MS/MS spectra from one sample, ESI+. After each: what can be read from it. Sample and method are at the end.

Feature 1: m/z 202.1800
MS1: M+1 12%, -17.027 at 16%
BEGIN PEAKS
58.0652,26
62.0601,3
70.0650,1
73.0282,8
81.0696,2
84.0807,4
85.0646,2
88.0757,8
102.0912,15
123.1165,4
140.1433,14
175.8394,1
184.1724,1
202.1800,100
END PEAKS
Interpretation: Likely formula C11H23NO2 ([M+H]+, ion C11H24NO2+). (p = 0.76). It comes off at 461 s. Energy setting: 40.
Structure candidates for C11H23NO2 [M+H]+, most likely first: 4-Hydroxy-1-(2-hydroxyethyl)-2,2,6,6-tetramethylpiperidine, CC1(C)CC(O)CC(C)(C)N1CCO (0.37); 1-(1-hydroxyethyl)-2,2,6,6-tetramethylpiperidin-4-ol, CC(O)N1C(C)(C)CC(O)CC1(C)C (0.27); something else (0.36)
Peaks: 202.1800 = C11H24NO2+ (precursor); 140.1433 = C9H18N+ (loss of C2H6O2); 123.1165 = C9H15+ (loss of C2H9NO2); 102.0912 = C5H12NO+; 88.0757 = C4H10NO+; 85.0646 = C5H9O+; 84.0807 = C5H10N+; 81.0696 = C6H9+; 73.0282 = C3H5O2+; 70.0650 = C4H8N+; 62.0601 = C2H8NO+; 58.0652 = C3H8N+

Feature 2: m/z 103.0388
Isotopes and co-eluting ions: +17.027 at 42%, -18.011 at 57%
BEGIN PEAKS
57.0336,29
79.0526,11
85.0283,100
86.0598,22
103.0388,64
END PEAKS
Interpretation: The ion is C4H7O3+. (p = 1.00). It comes off at 457 s. Energy setting: 40.
Structure candidates for C4H6O3 [M+H]+, most likely first: Acetic anhydride, CC(=O)OC(C)=O (0.14); 4-hydroxy-4-methyloxetan-2-one, CC1(O)CC(=O)O1 (0.11); Acetoacetic acid, CC(=O)CC(=O)O (0.05); 2,3-dihydroxycyclopropane-1-carbaldehyde, O=CC1C(O)C1O (0.05); Succinic acid semialdehyde, O=CCCC(=O)O (0.04); something else (0.61)
Peaks: 103.0388 = C4H7O3+ (precursor); 85.0283 = C4H5O2+ (loss of H2O); 57.0336 = C3H5O+ (loss of CH2O2)

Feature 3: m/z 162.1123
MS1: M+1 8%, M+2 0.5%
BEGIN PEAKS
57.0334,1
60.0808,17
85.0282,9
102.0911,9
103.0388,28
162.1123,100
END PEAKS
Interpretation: The ion is C7H16NO3+. (p = 1.00). It comes off at 458 s. Energy setting: 40.
Peaks: 162.1123 = C7H16NO3+ (precursor); 103.0388 = C4H7O3+ (loss of C3H9N); 102.0911 = C5H12NO+ (loss of C2H4O2); 85.0282 = C4H5O2+ (loss of C3H11NO); 60.0808 = C3H10N+

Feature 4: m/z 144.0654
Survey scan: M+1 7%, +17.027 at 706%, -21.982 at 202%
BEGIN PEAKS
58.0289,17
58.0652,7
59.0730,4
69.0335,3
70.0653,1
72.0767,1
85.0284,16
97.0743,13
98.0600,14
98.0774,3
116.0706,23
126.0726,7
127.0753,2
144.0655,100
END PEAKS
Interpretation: The ion is C6H10NO3+. (p = 1.00). It comes off at 469 s. Energy setting: 40.
Structure candidates for C6H9NO3 [M+H]+, most likely first: CNC(=O)C1CCC(=O)O1 (0.23); 3-hydroxy-1-methylpiperidine-2,6-dione, CN1C(=O)CCC(O)C1=O (0.14); 2-(1-hydroxycyclopropyl)-N-methyl-2-oxoacetamide, CNC(=O)C(=O)C1(O)CC1 (0.03); something else (0.60)
Peaks: 144.0655 = C6H10NO3+ (precursor); 116.0706 = C5H10NO2+ (loss of CO); 98.0600 = C5H8NO+ (loss of CH2O2); 85.0284 = C4H5O2+ (loss of C2H5NO); 70.0653 = C4H8N+ (loss of C2H2O3); 69.0335 = C4H5O+ (loss of C2H5NO2); 58.0652 = C3H8N+ (loss of C3H2O3); 58.0289 = C2H4NO+ (loss of C4H6O2)

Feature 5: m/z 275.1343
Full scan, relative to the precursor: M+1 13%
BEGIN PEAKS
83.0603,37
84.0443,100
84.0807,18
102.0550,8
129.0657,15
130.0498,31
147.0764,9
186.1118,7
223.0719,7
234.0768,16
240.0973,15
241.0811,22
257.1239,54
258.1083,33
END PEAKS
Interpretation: Likely formula C10H18N4O5 ([M+H]+, ion C10H19N4O5+). Class: Carboxylic acids and derivatives. (p = 0.98). It comes off at 460 s. Energy setting: 40.
Structure candidates for C10H18N4O5 [M+H]+, most likely first: H-Gln-Gln-OH, NC(=O)CCC(N)C(=O)NC(CCC(N)=O)C(=O)O (0.17); Glutaminyl-Gamma-glutamate, NC(=O)CCC(N)C(=O)NC(=O)CCC(N)C(=O)O (0.03); something else (0.80)
Peaks: 258.1083 = C10H16N3O5+ (loss of NH3); 257.1239 = C10H17N4O4+ (loss of H2O); 240.0973 = C10H14N3O4+ (loss of H2O + NH3); 186.1118 = C9H16NO3+ (loss of CH3N3O2); 147.0764 = C5H11N2O3+; 130.0498 = C5H8NO3+; 129.0657 = C5H9N2O2+; 102.0550 = C4H8NO2+; 84.0807 = C5H10N+; 84.0443 = C4H6NO+; 83.0603 = C4H7N2+

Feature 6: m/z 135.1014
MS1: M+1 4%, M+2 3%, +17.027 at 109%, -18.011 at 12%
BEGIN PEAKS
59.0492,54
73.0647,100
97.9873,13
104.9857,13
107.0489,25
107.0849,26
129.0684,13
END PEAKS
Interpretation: Likely formula C6H14O3 ([M+H]+, ion C6H15O3+). Class: Organooxygen compounds. (p = 0.97). It comes off at 455 s. Energy setting: 40.
Peaks: 73.0647 = C4H9O+ (loss of C2H6O2); 59.0492 = C3H7O+ (loss of C3H8O2)

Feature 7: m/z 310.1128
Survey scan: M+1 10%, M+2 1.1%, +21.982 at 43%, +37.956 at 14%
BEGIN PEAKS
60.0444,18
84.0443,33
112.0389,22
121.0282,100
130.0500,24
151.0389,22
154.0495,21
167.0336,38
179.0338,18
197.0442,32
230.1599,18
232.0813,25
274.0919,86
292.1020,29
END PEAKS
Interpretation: N-acetylneuraminate, C11H19NO9, [M+H]+, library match (level 2). SMILES CC(=O)NC1C(O)CC(O)(C(=O)O)OC1C(O)C(O)CO The spectrum does not separate it from Aceneuramic acid (CC(=O)NC(C(O)CC(=O)C(=O)O)C(O)C(O)C(O)CO). Belongs to Organic oxygen compounds / Organooxygen compounds. It comes off at 488 s. Energy setting: 40.
Peaks: 292.1020 = C11H18NO8+ (loss of H2O); 274.0919 = C11H16NO7+ (loss of 2 H2O); 232.0813 = C9H14NO6+ (loss of C2H6O3); 197.0442 = C9H9O5+; 179.0338 = C9H7O4+; 167.0336 = C8H7O4+; 154.0495 = C7H8NO3+; 151.0389 = C8H7O3+; 130.0500 = C5H8NO3+; 121.0282 = C7H5O2+; 112.0389 = C5H6NO2+; 84.0443 = C4H6NO+; 60.0444 = C2H6NO+

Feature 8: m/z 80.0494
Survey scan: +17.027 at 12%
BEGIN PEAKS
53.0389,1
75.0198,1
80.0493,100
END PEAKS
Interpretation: The ion is C5H6N+. May be an in-source fragment. (p = 0.98). It comes off at 483 s. Energy setting: 40.
Peaks: 80.0493 = C5H6N+ (precursor); 53.0389 = C4H5+ (loss of HCN)

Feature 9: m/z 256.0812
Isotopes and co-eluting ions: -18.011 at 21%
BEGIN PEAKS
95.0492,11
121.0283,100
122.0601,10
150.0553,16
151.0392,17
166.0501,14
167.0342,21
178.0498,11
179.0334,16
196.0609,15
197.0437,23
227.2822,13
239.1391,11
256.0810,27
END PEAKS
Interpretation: Likely formula C11H17NO8 ([M+H-2H2O]+, ion C11H14NO6+). (p = 0.80). It comes off at 483 s. Energy setting: 40.
Structure candidates, most likely first: 5-N-Acetyl-2-deoxy-2,3-didehydro-neuraminic acid, CC(=O)NC1C(O)C=C(C(=O)O)OC1C(O)C(O)CO as [M+H-2H2O]+ (0.47); CC(=O)NC1C2CC(O)(OC1C(O)C(O)CO)C(=O)O2 as [M+H-2H2O]+ (0.11); CC(=O)NC1C=C(C(=O)O)OC(C(O)C(O)CO)C1O as [M+H-2H2O]+ (0.07); CC1=NC2C(C=C(C(=O)O)OC2C(O)C(O)CO)O1 as [M+H-H2O]+ (0.05); something else (0.30)
Peaks: 256.0810 = C11H14NO6+ (precursor); 197.0437 = C9H9O5+ (loss of C2H5NO); 196.0609 = C9H10NO4+ (loss of C2H4O2); 179.0334 = C9H7O4+ (loss of C2H7NO2); 178.0498 = C9H8NO3+ (loss of C2H6O3); 167.0342 = C8H7O4+ (loss of C3H7NO2); 166.0501 = C8H8NO3+ (loss of C3H6O3); 151.0392 = C8H7O3+; 150.0553 = C8H8NO2+; 122.0601 = C7H8NO+; 121.0283 = C7H5O2+; 95.0492 = C6H7O+

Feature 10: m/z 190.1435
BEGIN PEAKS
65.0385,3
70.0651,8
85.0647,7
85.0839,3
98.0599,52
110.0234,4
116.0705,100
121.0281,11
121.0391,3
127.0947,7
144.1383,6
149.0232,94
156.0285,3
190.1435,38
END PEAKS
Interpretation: The ion is C9H20NO3+. (p = 1.00). It comes off at 453 s. Energy setting: 40.
Peaks: 190.1435 = C9H20NO3+ (precursor); 144.1383 = C8H18NO+ (loss of CH2O2); 116.0705 = C5H10NO2+ (loss of C4H10O); 98.0599 = C5H8NO+ (loss of C4H12O2); 85.0647 = C5H9O+; 70.0651 = C4H8N+

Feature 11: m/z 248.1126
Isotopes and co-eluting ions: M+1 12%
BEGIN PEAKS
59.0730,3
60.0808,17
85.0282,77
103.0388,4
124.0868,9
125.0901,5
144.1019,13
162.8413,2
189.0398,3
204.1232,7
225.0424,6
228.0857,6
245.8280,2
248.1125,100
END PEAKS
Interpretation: Level 3: CAR 3:1;O2 | C10H17NO6 | [M+H]+. Only the carbons, unsaturation and extra oxygens of the chain are known. It comes off at 478 s. Energy setting: 40.
Peaks: 248.1125 = C10H18NO6+ (precursor); 204.1232 = C9H18NO4+ (loss of CO2); 144.1019 = C7H14NO2+; 103.0388 = C4H7O3+; 85.0282 = C4H5O2+; 60.0808 = C3H10N+

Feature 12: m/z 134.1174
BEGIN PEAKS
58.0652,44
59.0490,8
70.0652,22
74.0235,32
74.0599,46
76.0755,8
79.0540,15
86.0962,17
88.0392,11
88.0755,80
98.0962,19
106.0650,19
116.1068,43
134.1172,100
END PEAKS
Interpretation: Likely formula C6H15NO2 ([M+H]+, ion C6H16NO2+). (p = 0.93). It comes off at 466 s. Energy setting: 40.
Structure candidates for C6H15NO2 [M+H]+, most likely first: CC(C)NC(C)C(O)O (in silico) (0.08); 2-(propylamino)propane-1,1-diol, CCCNC(C)C(O)O (0.06); something else (0.86)
Peaks: 134.1172 = C6H16NO2+ (precursor); 116.1068 = C6H14NO+ (loss of H2O); 98.0962 = C6H12N+ (loss of 2 H2O); 88.0755 = C4H10NO+ (loss of C2H6O); 86.0962 = C5H12N+ (loss of CH4O2); 76.0755 = C3H10NO+ (loss of C3H6O); 74.0599 = C3H8NO+ (loss of C3H8O); 70.0652 = C4H8N+ (loss of C2H8O2); 59.0490 = C3H7O+ (loss of C3H9NO); 58.0652 = C3H8N+ (loss of C3H8O2)

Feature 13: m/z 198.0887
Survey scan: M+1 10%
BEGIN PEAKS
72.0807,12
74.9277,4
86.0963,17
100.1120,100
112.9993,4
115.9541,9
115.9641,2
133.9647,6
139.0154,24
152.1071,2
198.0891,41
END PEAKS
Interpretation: The ion is C6H17NO4P+. (p = 0.97). It comes off at 444 s. Energy setting: 40.
Peaks: 198.0891 = C6H17NO4P+ (precursor); 139.0154 = C3H8O4P+ (loss of C3H9N); 112.9993 = CH6O4P+ (loss of C5H11N); 100.1120 = C6H14N+ (loss of H3PO4); 86.0963 = C5H12N+; 72.0807 = C4H10N+

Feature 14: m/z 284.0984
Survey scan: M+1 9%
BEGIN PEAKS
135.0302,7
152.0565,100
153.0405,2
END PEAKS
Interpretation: Likely formula C10H13N5O5 ([M+H]+, ion C10H14N5O5+). Class: Purine nucleosides. (p = 1.00). It comes off at 460 s. Energy setting: 40.
Structure candidates for C10H13N5O5 [M+H]+, most likely first: Guanosine, Nc1nc2c(ncn2C2OC(CO)C(O)C2O)c(=O)[nH]1 (0.43); something else (0.57)
Peaks: 152.0565 = C5H6N5O+; 135.0302 = C5H3N4O+

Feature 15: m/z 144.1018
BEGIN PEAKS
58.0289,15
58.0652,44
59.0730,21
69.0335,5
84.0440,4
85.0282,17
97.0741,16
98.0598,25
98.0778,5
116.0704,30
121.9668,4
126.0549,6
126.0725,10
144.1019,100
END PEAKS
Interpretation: The ion is C7H14NO2+. (p = 1.00). It comes off at 472 s. Energy setting: 40.
Structure candidates for C7H14NO2 [M]+, most likely first: 4-(trimethylammonio)but-2-enoate, C[N+](C)(C)CC=CC(=O)O (0.13); something else (0.87)
Peaks: 144.1019 = C7H14NO2+ (precursor); 116.0704 = C5H10NO2+ (loss of C2H4); 98.0598 = C5H8NO+ (loss of C2H6O); 85.0282 = C4H5O2+ (loss of C3H9N); 84.0440 = C4H6NO+ (loss of C3H8O); 69.0335 = C4H5O+ (loss of C3H9NO); 58.0652 = C3H8N+ (loss of C4H6O2); 58.0289 = C2H4NO+ (loss of C5H10O)

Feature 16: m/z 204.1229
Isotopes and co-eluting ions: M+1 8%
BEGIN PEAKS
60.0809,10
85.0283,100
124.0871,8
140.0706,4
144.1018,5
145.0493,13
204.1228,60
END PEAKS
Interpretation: The ion is C9H18NO4+. Class: Carboxylic acids and derivatives. (p = 1.00). It comes off at 443 s. Energy setting: 40.
Peaks: 204.1228 = C9H18NO4+ (precursor); 145.0493 = C6H9O4+ (loss of C3H9N); 144.1018 = C7H14NO2+ (loss of C2H4O2); 140.0706 = C7H10NO2+ (loss of C2H8O2); 85.0283 = C4H5O2+; 60.0809 = C3H10N+

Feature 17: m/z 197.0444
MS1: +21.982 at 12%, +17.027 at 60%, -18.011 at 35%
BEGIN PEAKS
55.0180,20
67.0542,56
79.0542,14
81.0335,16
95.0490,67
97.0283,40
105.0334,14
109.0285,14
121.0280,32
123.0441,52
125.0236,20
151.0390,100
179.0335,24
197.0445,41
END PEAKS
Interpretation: The ion is C9H9O5+. May be an in-source fragment. (p = 0.99). It comes off at 486 s. Energy setting: 40.
Peaks: 197.0445 = C9H9O5+ (precursor); 179.0335 = C9H7O4+ (loss of H2O); 151.0390 = C8H7O3+ (loss of CH2O2); 125.0236 = C6H5O3+ (loss of C3H4O2); 123.0441 = C7H7O2+ (loss of C2H2O3); 121.0280 = C7H5O2+ (loss of C2H4O3); 109.0285 = C6H5O2+ (loss of C3H4O3); 105.0334 = C7H5O+ (loss of C2H4O4); 97.0283 = C5H5O2+; 95.0490 = C6H7O+; 81.0335 = C5H5O+; 79.0542 = C6H7+; 67.0542 = C5H7+; 55.0180 = C3H3O+

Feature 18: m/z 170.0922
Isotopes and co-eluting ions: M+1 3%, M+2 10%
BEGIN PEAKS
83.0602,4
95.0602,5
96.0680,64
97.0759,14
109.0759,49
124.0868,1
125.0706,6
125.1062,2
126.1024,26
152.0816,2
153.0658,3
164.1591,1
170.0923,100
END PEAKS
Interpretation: [M+H]+ of 3-methylhistidine (C7H11N3O2); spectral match. Cn1cncc1CC(N)C(=O)O Ambiguous: 1-Methyl-L-histidine (Cn1cnc(CC(N)C(=O)O)c1) fits too. (Organic acids and derivatives > Carboxylic acids and derivatives). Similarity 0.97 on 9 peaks. It comes off at 452 s. Energy setting: 40.
Peaks: 170.0923 = C7H12N3O2+ (precursor); 153.0658 = C7H9N2O2+ (loss of NH3); 126.1024 = C6H12N3+ (loss of CO2); 125.0706 = C6H9N2O+ (loss of CH3NO); 109.0759 = C6H9N2+ (loss of CH3NO2); 97.0759 = C5H9N2+ (loss of C2H3NO2); 95.0602 = C5H7N2+ (loss of C2H5NO2); 83.0602 = C4H7N2+ (loss of C3H5NO2)

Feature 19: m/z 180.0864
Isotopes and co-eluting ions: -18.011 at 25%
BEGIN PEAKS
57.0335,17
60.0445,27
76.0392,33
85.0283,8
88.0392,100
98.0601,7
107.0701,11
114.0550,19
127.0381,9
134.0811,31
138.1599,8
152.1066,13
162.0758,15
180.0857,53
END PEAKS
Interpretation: Likely formula C6H13NO5 ([M+H]+, ion C6H14NO5+). (p = 0.95). It comes off at 481 s. Energy setting: 40.
Structure candidates for C6H13NO5 [M+H]+, most likely first: 2-(2,3,4-trihydroxybutylamino)acetic acid, O=C(O)CNCC(O)C(O)CO (0.41); Tricine, O=C(O)CNC(CO)(CO)CO (0.22); 2-amino-3-(2,3-dihydroxypropoxy)propanoic acid, NC(COCC(O)CO)C(=O)O (0.05); something else (0.32)
Peaks: 180.0857 = C6H14NO5+ (precursor); 162.0758 = C6H12NO4+ (loss of H2O); 134.0811 = C5H12NO3+ (loss of CH2O2); 127.0381 = C6H7O3+ (loss of 2 H2O + NH3); 114.0550 = C5H8NO2+ (loss of CH6O3); 107.0701 = C4H11O3+ (loss of C2H3NO2); 98.0601 = C5H8NO+ (loss of CH6O4); 88.0392 = C3H6NO2+ (loss of C3H8O3); 85.0283 = C4H5O2+ (loss of C2H9NO3); 76.0392 = C2H6NO2+; 60.0445 = C2H6NO+; 57.0335 = C3H5O+

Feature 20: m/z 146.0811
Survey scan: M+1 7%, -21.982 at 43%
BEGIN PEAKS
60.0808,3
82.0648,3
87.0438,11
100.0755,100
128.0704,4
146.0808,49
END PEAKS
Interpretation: Likely formula C6H11NO3 ([M+H]+, ion C6H12NO3+). Class: Carboxylic acids and derivatives. (p = 0.98). It comes off at 451 s. Energy setting: 40.
Structure candidates for C6H11NO3 [M+H]+, most likely first: CN1CC(O)CC1C(=O)O (0.11); O=C(O)C1CCC(O)CN1 (0.03); something else (0.86)
Peaks: 146.0808 = C6H12NO3+ (precursor); 128.0704 = C6H10NO2+ (loss of H2O); 100.0755 = C5H10NO+ (loss of CH2O2); 87.0438 = C4H7O2+ (loss of C2H5NO)

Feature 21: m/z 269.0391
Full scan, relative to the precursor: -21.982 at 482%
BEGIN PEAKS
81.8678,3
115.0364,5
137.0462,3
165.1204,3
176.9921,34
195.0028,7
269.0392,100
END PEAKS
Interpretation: Likely formula C6H15O8P ([M+Na]+, ion C6H15NaO8P+). (p = 0.97). It comes off at 459 s. Energy setting: 40.
Structure candidates for C6H15O8P [M+Na]+, most likely first: glycero-3-phospho-(1'-glycerol), O=P(O)(OCC(O)CO)OCC(O)CO (0.51); bis(1,3-dihydroxypropan-2-yl) hydrogen phosphate, O=P(O)(OC(CO)CO)OC(CO)CO (0.07); O=P(O)(OCC(O)CO)OC(CO)CO (0.04); something else (0.38)
Peaks: 269.0392 = C6H15NaO8P+ (precursor); 195.0028 = C3H9NaO6P+ (loss of C3H6O2); 176.9921 = C3H7NaO5P+ (loss of C3H8O3); 115.0364 = C3H8NaO3+

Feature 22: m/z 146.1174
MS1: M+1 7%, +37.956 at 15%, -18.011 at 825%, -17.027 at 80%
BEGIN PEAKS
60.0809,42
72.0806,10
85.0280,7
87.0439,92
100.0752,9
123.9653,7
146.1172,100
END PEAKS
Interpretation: The ion is C7H16NO2+. Class: Organonitrogen compounds. (p = 1.00). It comes off at 482 s. Energy setting: 40.
Peaks: 146.1172 = C7H16NO2+ (precursor); 100.0752 = C5H10NO+ (loss of C2H6O); 87.0439 = C4H7O2+ (loss of C3H9N); 72.0806 = C4H10N+ (loss of C3H6O2); 60.0809 = C3H10N+ (loss of C4H6O2)

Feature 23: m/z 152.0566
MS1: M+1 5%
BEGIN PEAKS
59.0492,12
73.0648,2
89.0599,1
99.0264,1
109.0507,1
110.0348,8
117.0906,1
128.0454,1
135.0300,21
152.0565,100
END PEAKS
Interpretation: The ion is C5H6N5O+. Class: Imidazopyrimidines. (p = 1.00). It comes off at 460 s. Energy setting: 40.
Peaks: 152.0565 = C5H6N5O+ (precursor); 135.0300 = C5H3N4O+ (loss of NH3); 110.0348 = C4H4N3O+ (loss of CH2N2); 109.0507 = C4H5N4+ (loss of HNCO)

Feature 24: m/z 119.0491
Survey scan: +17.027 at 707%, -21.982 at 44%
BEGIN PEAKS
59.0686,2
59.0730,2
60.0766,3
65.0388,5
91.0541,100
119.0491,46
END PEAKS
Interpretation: The ion is C8H7O+. (p = 1.00). It comes off at 460 s. Energy setting: 40.
Peaks: 119.0491 = C8H7O+ (precursor); 91.0541 = C7H7+ (loss of CO); 65.0388 = C5H5+ (loss of C3H2O)

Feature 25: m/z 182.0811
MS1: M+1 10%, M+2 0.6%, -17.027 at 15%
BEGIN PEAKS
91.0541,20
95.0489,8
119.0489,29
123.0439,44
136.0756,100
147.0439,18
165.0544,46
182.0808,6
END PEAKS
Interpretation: The ion is C9H12NO3+. Class: Carboxylic acids and derivatives. (p = 1.00). It comes off at 465 s. Energy setting: 40.
Peaks: 182.0808 = C9H12NO3+ (precursor); 165.0544 = C9H9O3+ (loss of NH3); 147.0439 = C9H7O2+ (loss of H2O + NH3); 136.0756 = C8H10NO+ (loss of CH2O2); 123.0439 = C7H7O2+ (loss of C2H5NO); 119.0489 = C8H7O+ (loss of CH5NO2); 95.0489 = C6H7O+ (loss of C3H5NO2); 91.0541 = C7H7+ (loss of C2H5NO3)

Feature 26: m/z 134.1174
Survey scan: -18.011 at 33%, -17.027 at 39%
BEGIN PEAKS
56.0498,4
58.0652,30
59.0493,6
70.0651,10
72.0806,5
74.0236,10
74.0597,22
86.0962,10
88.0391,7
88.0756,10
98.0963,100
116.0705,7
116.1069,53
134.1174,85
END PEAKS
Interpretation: Formula C6H15NO2, ion [M+H]+. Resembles Diisopropanolamine (OC(C)CNCC(C)O) but not peak for peak; possibly an isomer. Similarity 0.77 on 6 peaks. It comes off at 444 s. Energy setting: 40.
Peaks: 134.1174 = C6H16NO2+ (precursor); 116.1069 = C6H14NO+ (loss of H2O); 98.0963 = C6H12N+ (loss of 2 H2O); 70.0651 = C4H8N+ (loss of C2H8O2); 59.0493 = C3H7O+ (loss of C3H9NO); 58.0652 = C3H8N+ (loss of C3H8O2); 56.0498 = C3H6N+ (loss of C3H10O2)

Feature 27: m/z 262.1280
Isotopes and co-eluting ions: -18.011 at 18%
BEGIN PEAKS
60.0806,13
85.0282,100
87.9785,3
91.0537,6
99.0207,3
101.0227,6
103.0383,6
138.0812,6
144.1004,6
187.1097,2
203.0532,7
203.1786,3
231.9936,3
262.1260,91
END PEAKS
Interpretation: acylcarnitine; CAR 4:1;O2; C11H19NO6; [M+H]+. It comes off at 472 s. Energy setting: 40.
Peaks: 262.1260 = C11H20NO6+ (precursor); 103.0383 = C4H7O3+; 101.0227 = C4H5O3+; 91.0537 = C7H7+; 85.0282 = C4H5O2+; 60.0806 = C3H10N+

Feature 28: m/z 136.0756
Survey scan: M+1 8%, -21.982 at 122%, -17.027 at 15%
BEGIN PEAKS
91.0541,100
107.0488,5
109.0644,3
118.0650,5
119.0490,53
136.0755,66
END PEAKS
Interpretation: The ion is C8H10NO+. May be an in-source fragment. (p = 1.00). It comes off at 467 s. Energy setting: 40.
Peaks: 136.0755 = C8H10NO+ (precursor); 119.0490 = C8H7O+ (loss of NH3); 118.0650 = C8H8N+ (loss of H2O); 107.0488 = C7H7O+ (loss of CH3N); 91.0541 = C7H7+ (loss of CH3NO)

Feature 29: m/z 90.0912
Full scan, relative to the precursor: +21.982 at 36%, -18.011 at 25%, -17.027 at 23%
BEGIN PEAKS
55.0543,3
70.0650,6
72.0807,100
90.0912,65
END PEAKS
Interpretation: The ion is C4H12NO+. Class: Organonitrogen compounds. May be an in-source fragment. (p = 1.00). It comes off at 482 s. Energy setting: 40.
Peaks: 90.0912 = C4H12NO+ (precursor); 72.0807 = C4H10N+ (loss of H2O)

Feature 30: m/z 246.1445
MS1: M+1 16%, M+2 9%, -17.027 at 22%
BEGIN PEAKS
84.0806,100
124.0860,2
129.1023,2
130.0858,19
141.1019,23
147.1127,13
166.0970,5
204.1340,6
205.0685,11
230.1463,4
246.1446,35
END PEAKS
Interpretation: Likely formula C10H19N3O4 ([M+H]+, ion C10H20N3O4+). Class: Carboxylic acids and derivatives. (p = 0.99). It comes off at 477 s. Energy setting: 40.
Structure candidates for C10H19N3O4 [M+H]+, most likely first: 6-[(2-acetamidoacetyl)amino]-2-aminohexanoic acid, CC(=O)NCC(=O)NCCCCC(N)C(=O)O (in silico) (0.17); something else (0.83)
Peaks: 246.1446 = C10H20N3O4+ (precursor); 204.1340 = C8H18N3O3+ (loss of C2H2O); 166.0970 = C8H12N3O+ (loss of C2H8O3); 147.1127 = C6H15N2O2+ (loss of C4H5NO2); 141.1019 = C7H13N2O+; 130.0858 = C6H12NO2+; 84.0806 = C5H10N+

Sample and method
Mass spectrometer: Thermo Q Exactive HF-X Orbitrap
Sample metadata: run type: pooled QC; method: data-dependent MS/MS, positive mode; material: Brain; chromatography: HILIC; SeQuant ZIC- pHILIC (150 x 2.1mm,5um)
Data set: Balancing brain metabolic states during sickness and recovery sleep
